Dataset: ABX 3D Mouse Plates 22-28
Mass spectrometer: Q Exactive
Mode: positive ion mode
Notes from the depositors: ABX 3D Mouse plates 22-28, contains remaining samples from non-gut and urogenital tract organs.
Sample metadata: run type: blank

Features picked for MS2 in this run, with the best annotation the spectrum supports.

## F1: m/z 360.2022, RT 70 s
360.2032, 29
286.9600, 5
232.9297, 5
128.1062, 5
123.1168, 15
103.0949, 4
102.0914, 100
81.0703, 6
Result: Likely formula C17H29NO7 ([M+H]+, ion C17H30NO7+). (p = 0.90).
Assigned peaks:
360.2032 C17H30NO7+ precursor
128.1062 C7H14NO+
123.1168 C9H15+
102.0914 C5H12NO+
81.0703 C6H9+
Possible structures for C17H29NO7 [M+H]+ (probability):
CC1(C)CC(OC(=O)CC(CC(=O)O)C(=O)O)CC(C)(C)N1CCO (in silico), p=13%
something else, p=87%

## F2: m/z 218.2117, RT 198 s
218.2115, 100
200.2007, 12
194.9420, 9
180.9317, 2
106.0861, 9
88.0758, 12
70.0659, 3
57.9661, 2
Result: Composition C12H28NO2+; not identified further. (p = 1.00).
Assigned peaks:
218.2115 C12H28NO2+ precursor
200.2007 C12H26NO+ (H2O lost)

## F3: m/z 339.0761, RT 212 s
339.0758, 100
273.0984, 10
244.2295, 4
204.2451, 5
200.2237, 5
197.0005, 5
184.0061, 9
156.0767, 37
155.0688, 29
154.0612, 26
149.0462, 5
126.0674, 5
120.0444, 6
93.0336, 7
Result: Likely formula C13H14N4O5S ([M+H]+, ion C13H15N4O5S+). (p = 0.96).
Assigned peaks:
339.0758 C13H15N4O5S+ precursor
273.0984 C13H13N4O3+ (H2O2S lost)
184.0061 C7H6NO3S+
156.0767 C6H10N3O2+
155.0688 C6H9N3O2+•
154.0612 C6H8N3O2+
149.0462 C6H5N4O+
120.0444 C7H6NO+
93.0336 C6H5O+
Possible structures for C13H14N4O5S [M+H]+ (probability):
COc1cc(NS(=O)(=O)c2ccc(NC=O)cc2)nc(OC)n1, p=48%
COc1cc(OC)nc(NS(=O)(=O)c2ccc(NC=O)cc2)n1 (in silico), p=7%
something else, p=45%

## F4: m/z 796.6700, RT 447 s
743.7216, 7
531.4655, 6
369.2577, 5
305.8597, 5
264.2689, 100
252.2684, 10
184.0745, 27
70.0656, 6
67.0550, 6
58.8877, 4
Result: Likely formula C47H89NO8 ([M+H]+, ion C47H90NO8+). (p = 0.95).
Assigned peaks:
369.2577 C28H33+
264.2689 C18H34N+
252.2684 C17H34N+
70.0656 C4H8N+
67.0550 C5H7+

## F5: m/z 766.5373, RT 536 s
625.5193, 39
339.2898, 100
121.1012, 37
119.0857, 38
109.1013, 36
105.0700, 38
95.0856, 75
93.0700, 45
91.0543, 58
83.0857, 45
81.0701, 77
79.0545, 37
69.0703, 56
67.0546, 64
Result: Composition C43H77NO8P+; not identified further. (p = 0.99).
Assigned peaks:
625.5193 C41H69O4+
339.2898 C21H39O3+
121.1012 C9H13+
119.0857 C9H11+
109.1013 C8H13+
105.0700 C8H9+
95.0856 C7H11+
93.0700 C7H9+
91.0543 C7H7+
83.0857 C6H11+
81.0701 C6H9+
79.0545 C6H7+
69.0703 C5H9+
67.0546 C5H7+

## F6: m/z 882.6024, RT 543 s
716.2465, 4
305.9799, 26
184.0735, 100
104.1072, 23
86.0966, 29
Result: phosphatidylcholine; PC 44:10; C52H84NO8P; [M+H]+.
Assigned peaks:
184.0735 C5H15NO4P+
104.1072 C5H14NO+
86.0966 C5H12N+

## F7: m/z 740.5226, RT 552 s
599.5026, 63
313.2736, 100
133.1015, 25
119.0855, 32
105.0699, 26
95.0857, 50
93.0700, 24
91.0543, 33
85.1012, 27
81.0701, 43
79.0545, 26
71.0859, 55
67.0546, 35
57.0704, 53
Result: Composition C41H75NO8P+; not identified further. (p = 1.00).
Assigned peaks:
599.5026 C39H67O4+
313.2736 C19H37O3+
133.1015 C10H13+
119.0855 C9H11+
105.0699 C8H9+
95.0857 C7H11+
93.0700 C7H9+
91.0543 C7H7+
85.1012 C6H13+
81.0701 C6H9+
79.0545 C6H7+
71.0859 C5H11+
67.0546 C5H7+
57.0704 C4H9+

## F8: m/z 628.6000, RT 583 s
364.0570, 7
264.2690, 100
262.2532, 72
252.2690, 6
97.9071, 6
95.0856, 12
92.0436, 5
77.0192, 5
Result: Cer 42:3;O2, C42H79NO3, [M+H-H2O]+; ceramide by its class-specific fragments.
Assigned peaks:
264.2690 C18H34N+
262.2532 C18H32N+
252.2690 C17H34N+
95.0856 C7H11+
